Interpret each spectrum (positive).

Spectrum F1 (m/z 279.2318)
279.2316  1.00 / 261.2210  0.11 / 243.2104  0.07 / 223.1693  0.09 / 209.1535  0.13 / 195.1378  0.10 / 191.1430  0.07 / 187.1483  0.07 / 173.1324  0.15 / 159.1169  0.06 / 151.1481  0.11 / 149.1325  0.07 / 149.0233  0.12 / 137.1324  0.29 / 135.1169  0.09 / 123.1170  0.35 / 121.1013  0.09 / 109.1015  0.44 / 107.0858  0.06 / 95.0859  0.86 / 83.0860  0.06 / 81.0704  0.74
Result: Fragment formulas: 209.1535 C13H21O2+, 137.1324 C10H17+, 123.1170 C9H15+, 109.1015 C8H13+, 95.0859 C7H11+, 81.0704 C6H9+. Lipid FA 18:3 (C18H30O2, [M+H]+), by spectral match. Observed at 6.6 min.

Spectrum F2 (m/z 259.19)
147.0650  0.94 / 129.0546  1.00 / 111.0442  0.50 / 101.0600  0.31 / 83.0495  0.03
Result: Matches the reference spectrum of dibutyladipate. Formula C14H26O4, ion [M+H]+, structure C(CCCC(=O)OCCCC)C(=O)OCCCC. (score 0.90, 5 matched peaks). Observed at 6.3 min.

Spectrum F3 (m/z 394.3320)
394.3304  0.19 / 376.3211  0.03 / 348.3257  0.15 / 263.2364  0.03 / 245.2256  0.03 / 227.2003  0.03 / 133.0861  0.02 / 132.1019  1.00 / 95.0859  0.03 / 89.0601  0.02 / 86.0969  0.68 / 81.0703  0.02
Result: C24H43NO3, seen as [M+H]+: FA 18:2 amide of leucine. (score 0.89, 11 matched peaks). Observed at 8.0 min.

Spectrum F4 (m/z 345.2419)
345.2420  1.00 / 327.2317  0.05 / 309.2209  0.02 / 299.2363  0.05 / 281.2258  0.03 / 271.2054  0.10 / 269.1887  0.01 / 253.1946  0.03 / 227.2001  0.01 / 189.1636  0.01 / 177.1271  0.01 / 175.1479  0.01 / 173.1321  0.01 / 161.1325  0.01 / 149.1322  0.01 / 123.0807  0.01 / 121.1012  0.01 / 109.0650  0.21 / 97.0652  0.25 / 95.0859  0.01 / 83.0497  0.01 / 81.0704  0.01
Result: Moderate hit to Testosterone propionate, CCC(=O)OC1CCC2C3CCC4=CC(=O)CCC4(C)C3CCC12C; C22H32O3 as [M+H]+. The formula is firmer than the structure. Ambiguous: CCC(=O)OC1CCC2C3CC=C4CC(=O)CCC4(C)C3CCC12C fits too. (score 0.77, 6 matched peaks). Observed at 6.0 min.

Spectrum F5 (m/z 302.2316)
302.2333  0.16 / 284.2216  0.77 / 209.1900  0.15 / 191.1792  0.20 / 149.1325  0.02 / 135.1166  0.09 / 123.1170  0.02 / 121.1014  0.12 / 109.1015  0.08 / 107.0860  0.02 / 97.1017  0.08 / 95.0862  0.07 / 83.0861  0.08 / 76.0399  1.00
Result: Main product ions: 284.2216 C16H30NO3+, 209.1900 C14H25O+, 191.1792 C14H23+, 135.1166 C10H15+, 121.1014 C9H13+, 76.0399 C2H6NO2+. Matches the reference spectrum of 3-hydroxytetradecanoyl glycine. Formula C16H31NO4, ion [M+H]+, structure CCCCCCCCCCCC(O)CC(=O)NCC(=O)O. Branching and double-bond position are not determined by this spectrum. Observed at 6.1 min.

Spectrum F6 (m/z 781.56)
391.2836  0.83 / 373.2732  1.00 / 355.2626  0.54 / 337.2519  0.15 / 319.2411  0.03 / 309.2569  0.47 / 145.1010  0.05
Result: Formula C24H38O4, ion [2M+H]+. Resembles 12-Ketolithocholic acid (CC(CCC(=O)O)C1CCC2C3CCC4CC(O)CCC4(C)C3CC(=O)C12C) but not peak for peak; possibly an isomer. Observed at 5.8 min.

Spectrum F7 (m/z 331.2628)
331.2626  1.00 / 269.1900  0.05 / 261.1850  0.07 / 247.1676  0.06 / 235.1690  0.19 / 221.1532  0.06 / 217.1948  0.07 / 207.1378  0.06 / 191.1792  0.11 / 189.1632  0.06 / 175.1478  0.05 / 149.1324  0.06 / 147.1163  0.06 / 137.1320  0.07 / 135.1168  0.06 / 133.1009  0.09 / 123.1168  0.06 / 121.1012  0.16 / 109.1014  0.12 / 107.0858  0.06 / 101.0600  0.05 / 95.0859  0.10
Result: Main product ions: 235.1690 C15H23O2+, 121.1012 C9H13+. Level 3: C22H34O2 | [M+H]+ | FA 22:5 or isomer. Observed at 5.0 min.

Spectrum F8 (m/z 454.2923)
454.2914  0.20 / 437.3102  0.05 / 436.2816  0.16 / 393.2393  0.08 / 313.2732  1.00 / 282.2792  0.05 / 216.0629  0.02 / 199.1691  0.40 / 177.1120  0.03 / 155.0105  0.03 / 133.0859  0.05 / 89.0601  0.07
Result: Lipid: LPE 16:0 (C21H44NO7P, [M+H]+). The spectrum gives chain length, not branching or attachment site. Observed at 6.6 min.

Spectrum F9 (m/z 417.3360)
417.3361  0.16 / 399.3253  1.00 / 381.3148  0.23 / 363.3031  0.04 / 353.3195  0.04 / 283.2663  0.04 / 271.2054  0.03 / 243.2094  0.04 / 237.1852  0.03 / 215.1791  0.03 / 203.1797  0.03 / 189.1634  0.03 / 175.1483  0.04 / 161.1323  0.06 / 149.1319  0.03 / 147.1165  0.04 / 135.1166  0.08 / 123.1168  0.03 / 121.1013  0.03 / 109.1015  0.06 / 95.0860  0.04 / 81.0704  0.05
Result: Formula C27H44O3, ion [M+H]+. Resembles 3-hydroxy-5-cholestenoic acid (CC(CCCC(C)C1CCC2C3CC=C4CC(O)CCC4(C)C3CCC12C)C(=O)O) but not peak for peak; possibly an isomer. Observed at 8.1 min.

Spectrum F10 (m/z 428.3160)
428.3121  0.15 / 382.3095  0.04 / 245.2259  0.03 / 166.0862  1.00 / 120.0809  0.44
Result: C27H41NO3, seen as [M+H]+: FA 18:2 amide of phenylalanine. Observed at 7.9 min.

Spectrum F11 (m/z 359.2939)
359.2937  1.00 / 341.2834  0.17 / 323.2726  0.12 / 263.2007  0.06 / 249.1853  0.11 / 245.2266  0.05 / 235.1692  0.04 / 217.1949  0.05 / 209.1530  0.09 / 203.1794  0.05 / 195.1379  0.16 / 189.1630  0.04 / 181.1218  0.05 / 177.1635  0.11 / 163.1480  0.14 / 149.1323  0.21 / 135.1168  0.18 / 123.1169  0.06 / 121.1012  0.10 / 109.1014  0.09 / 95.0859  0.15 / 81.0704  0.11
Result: C24H40O3, seen as [M+H-H2O]+. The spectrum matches Lithocholic acid, CC12CCC(O)CC1CCC1C2CCC2(C)C(C(C)CCC(=O)O)CCC12 (MSI level 2). Observed at 7.1 min.

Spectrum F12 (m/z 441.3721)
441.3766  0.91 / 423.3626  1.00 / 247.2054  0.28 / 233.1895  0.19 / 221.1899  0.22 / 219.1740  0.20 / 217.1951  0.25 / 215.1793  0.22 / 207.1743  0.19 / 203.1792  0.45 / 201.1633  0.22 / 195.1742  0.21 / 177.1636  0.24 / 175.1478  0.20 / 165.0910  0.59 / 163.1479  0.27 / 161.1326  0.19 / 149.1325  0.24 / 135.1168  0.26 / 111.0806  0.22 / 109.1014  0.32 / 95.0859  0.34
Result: C30H52O4, [M+H-2H2O]+: Protopanaxatriol or an isomer (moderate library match). CC(C)=CCCC(C)(O)C1CCC2(C)C1C(O)CC1C3(C)CCC(O)C(C)(C)C3C(O)CC12C. Observed at 7.5 min.

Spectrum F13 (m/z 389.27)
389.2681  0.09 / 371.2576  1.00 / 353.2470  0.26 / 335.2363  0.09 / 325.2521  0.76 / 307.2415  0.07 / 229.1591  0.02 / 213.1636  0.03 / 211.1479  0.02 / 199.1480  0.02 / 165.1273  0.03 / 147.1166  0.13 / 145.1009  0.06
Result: No annotation. Observed at 6.2 min.

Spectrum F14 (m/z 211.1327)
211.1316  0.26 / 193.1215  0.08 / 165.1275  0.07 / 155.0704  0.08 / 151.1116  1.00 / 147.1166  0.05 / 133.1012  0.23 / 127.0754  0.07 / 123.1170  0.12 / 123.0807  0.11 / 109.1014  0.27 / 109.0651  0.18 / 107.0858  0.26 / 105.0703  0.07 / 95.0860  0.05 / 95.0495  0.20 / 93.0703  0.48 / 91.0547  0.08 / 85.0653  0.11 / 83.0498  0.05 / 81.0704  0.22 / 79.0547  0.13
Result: The precursor loses C2H4O2 (acetic acid) to 151.1116. [M+H]+ of C12H18O3. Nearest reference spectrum Jasmonic acid, CCC=CCC1C(=O)CCC1CC(=O)O; the fit is partial, so an isomer is as likely. Observed at 4.9 min.

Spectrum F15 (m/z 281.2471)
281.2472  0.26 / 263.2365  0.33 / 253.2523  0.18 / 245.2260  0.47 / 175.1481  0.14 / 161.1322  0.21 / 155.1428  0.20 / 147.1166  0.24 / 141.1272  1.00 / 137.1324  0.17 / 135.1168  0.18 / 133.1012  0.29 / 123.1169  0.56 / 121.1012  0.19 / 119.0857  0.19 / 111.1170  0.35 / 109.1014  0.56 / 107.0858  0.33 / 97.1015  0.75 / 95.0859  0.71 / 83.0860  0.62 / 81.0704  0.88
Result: Fragments: 141.1272 C9H17O+, 81.0704 C6H9+. Ion C18H33O2+; neutral C18H32O2, RDBE 3; structure open. Observed at 7.4 min.

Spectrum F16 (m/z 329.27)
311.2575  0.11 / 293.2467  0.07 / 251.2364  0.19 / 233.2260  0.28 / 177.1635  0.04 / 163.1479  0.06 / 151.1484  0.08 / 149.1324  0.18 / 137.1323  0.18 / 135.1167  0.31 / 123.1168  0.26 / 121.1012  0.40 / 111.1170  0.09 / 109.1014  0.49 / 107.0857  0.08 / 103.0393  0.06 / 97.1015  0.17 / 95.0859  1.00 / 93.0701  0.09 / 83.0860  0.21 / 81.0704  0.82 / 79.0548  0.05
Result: Assigned ions: 121.1012 C9H13+, 109.1014 C8H13+, 95.0859 C7H11+, 81.0704 C6H9+. Neutral formula C19H36O4 ([M+H]+); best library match Avocadene 2-acetate, SMILES C=CCCCCCCCCCCCC(O)CC(CO)OC(C)=O. Ambiguous: Avocadene 1-acetate fits too. Observed at 7.2 min.

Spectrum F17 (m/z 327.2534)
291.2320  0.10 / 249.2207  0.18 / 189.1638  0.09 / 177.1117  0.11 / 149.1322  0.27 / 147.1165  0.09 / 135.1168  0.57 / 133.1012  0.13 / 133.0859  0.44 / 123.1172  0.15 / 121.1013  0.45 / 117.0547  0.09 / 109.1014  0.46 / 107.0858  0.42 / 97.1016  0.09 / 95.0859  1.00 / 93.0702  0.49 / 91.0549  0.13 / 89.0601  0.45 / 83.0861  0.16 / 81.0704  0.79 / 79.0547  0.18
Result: Tentative: Avocadyne Acetate (C19H34O4, [M+H]+), C#CCCCCCCCCCCCC(O)CC(O)COC(C)=O, or a close isomer. Chain isomers are possible. Observed at 6.5 min.

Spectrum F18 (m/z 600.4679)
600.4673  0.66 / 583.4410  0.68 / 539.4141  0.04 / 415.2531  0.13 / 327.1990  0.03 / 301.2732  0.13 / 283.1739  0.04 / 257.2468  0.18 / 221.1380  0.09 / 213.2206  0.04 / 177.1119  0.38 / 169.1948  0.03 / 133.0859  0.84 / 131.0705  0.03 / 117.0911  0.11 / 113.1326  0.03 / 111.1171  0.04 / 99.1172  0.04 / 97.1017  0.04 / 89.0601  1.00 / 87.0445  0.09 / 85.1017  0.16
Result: Neutral losses: H3N (ammonia) to 583.4410. Neutral formula C30H62O10 ([M+NH4]+); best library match Polidocanol, SMILES C(COCCOCCOCCOCCOCCOCCCCCCCCCCCC)OCCOCCOCCO. The spectrum does not place double bonds or branches. Observed at 7.4 min.

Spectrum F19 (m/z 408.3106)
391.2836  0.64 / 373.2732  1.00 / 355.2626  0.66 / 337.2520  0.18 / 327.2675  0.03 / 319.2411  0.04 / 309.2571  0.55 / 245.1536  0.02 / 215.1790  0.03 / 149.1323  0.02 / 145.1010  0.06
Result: [M+NH4]+ of 12-Ketolithocholic acid (C24H38O4); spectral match. C1CC(O)CC2CCC3C(CC(=O)C4(C)C(C(C)CCC(=O)O)CCC34)C12C. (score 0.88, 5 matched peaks). Observed at 5.7 min.

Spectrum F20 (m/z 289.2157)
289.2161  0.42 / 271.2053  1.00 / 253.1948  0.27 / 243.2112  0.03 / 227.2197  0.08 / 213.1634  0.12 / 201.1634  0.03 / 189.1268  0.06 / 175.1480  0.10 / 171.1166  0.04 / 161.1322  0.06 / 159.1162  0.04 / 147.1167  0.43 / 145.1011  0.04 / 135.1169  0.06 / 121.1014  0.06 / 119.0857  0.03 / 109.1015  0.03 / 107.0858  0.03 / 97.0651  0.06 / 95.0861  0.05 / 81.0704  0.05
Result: androstanedione, C19H28O2, [M+H]+, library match (level 2). SMILES CC12CCC3C(CCC4CC(=O)CCC43C)C1CCC2=O. Observed at 6.0 min.

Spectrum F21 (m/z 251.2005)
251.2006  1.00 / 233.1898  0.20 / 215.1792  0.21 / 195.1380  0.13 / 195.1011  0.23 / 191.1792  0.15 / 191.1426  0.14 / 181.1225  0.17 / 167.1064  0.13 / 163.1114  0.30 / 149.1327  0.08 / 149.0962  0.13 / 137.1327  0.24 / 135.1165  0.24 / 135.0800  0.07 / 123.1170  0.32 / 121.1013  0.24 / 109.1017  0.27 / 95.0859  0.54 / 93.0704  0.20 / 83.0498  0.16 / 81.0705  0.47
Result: Peaks explained: 163.1114 C11H15O+, 135.1165 C10H15+, 123.1170 C9H15+, 109.1017 C8H13+, 95.0859 C7H11+, 81.0705 C6H9+. [M+H]+ of C16H26O2. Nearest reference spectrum Sclareolide, C12CC(=O)OC1(C)CCC1C(C)(C)CCCC12C; the fit is partial, so an isomer is as likely. Observed at 6.1 min.

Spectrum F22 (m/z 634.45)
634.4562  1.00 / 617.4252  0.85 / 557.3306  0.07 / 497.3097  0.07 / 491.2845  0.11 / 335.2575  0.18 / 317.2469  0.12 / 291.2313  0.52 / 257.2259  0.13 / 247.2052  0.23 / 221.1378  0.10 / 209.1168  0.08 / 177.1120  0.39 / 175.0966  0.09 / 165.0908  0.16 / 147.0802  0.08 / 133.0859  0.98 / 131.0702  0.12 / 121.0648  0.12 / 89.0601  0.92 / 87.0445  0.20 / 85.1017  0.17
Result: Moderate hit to Nonoxynol-9, CCCCCCCCCc1ccc(OCCOCCOCCOCCOCCOCCOCCOCCOCCO)cc1; C33H60O10 as [M+NH4]+. The formula is firmer than the structure. Observed at 7.1 min.

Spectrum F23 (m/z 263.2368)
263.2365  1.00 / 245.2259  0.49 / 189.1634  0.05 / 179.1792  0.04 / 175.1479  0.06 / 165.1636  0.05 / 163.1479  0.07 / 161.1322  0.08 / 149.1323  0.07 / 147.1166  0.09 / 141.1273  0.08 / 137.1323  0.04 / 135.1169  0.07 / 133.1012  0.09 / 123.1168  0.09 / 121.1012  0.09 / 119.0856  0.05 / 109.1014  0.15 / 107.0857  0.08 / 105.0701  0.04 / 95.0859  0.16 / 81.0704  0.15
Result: No confident match or formula. Observed at 7.4 min.

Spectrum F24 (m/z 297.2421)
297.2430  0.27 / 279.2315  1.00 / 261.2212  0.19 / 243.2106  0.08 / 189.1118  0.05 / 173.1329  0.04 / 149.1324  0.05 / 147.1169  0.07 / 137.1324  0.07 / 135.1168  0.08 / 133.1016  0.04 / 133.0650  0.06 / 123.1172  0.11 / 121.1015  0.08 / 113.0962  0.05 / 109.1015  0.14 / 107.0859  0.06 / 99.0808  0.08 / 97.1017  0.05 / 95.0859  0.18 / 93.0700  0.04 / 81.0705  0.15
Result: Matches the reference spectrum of FA 18:2;O: C18H32O3, ion [M+H]+. Observed at 5.9 min.

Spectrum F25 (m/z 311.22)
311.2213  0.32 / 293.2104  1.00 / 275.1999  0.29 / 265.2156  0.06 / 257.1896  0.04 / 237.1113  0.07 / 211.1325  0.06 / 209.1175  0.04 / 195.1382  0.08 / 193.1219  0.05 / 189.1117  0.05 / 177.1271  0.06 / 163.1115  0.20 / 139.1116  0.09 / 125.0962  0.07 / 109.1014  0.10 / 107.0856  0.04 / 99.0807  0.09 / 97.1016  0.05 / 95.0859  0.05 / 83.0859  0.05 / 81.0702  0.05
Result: Main product ions: 293.2104 C18H29O3+, 275.1999 C18H27O2+, 265.2156 C17H29O2+, 125.0962 C8H13O+, 109.1014 C8H13+, 99.0807 C6H11O+. Level 3: C18H30O4 | [M+H]+ | FA 18:3;O2 or isomer. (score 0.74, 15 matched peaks). Observed at 5.5 min.

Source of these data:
Species: Homo sapiens
Acquired on: Q Exactive
Sample metadata: material: feces; method: Q Exactive
Dataset: AMG SeedGrant
